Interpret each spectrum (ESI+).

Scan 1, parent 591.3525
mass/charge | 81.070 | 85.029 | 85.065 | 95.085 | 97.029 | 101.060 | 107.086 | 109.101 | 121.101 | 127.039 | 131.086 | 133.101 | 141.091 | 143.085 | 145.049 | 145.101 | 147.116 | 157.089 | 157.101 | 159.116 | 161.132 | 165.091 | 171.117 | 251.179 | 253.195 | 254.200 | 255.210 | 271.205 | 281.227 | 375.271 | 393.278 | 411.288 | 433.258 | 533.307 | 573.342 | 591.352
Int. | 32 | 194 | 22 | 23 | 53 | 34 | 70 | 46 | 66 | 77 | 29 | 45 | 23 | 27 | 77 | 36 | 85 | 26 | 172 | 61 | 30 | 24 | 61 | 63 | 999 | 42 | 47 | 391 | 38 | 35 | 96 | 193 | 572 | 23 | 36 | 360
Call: Fragments: 433.258 C25H37O6+, 271.205 C19H27O+, 253.195 C19H25+. Likely formula C33H50O9 ([M+H]+, ion C33H51O9+). Estimated probability 0.93. Retention 595 s.

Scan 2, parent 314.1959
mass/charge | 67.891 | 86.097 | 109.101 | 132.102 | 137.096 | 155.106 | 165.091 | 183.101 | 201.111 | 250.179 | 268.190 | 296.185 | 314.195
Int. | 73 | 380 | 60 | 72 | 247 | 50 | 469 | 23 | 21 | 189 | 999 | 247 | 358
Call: Likely formula C16H27NO5 ([M+H]+, ion C16H28NO5+). Likely class: Carboxylic acids and derivatives. Estimated probability 0.94. Retention 590 s.

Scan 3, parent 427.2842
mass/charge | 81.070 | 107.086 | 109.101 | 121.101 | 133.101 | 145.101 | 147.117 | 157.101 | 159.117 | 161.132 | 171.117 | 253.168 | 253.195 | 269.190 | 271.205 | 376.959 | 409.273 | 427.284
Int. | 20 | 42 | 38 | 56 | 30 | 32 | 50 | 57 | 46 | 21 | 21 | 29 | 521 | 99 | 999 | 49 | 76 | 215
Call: The ion is C27H39O4+. Likely class: Steroids and steroid derivatives. Estimated probability 0.97. Retention 588 s.

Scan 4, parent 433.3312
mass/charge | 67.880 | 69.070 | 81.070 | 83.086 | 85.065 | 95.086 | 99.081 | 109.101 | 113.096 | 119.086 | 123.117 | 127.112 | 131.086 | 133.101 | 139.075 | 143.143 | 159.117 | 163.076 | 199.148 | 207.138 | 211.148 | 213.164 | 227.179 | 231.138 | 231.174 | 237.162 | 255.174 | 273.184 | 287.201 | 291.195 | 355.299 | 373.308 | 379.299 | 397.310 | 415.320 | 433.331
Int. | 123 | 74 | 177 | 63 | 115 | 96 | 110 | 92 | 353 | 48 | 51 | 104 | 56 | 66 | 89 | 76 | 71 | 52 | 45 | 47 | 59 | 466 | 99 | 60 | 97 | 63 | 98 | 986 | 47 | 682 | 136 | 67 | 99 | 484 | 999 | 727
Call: The ion is C27H45O4+. Estimated probability 1.00. Retention 585 s.

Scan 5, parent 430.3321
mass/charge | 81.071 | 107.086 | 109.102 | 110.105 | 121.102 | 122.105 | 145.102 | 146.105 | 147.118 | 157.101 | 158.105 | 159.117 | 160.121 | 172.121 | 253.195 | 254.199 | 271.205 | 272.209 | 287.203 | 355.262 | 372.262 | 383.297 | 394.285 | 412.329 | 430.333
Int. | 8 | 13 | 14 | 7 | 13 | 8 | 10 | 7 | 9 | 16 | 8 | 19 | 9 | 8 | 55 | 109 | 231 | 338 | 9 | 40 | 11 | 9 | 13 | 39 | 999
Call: Unknown. Retention 590 s.

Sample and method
Organism: Solanum pseudoquina
Instrument: Q Exactive Plus
Preparation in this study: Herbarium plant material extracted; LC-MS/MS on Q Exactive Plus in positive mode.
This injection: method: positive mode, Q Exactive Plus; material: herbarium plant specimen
Study: RFA Herbarium Solanum samples 2018
Tags: Solanum, Herbarium
MassIVE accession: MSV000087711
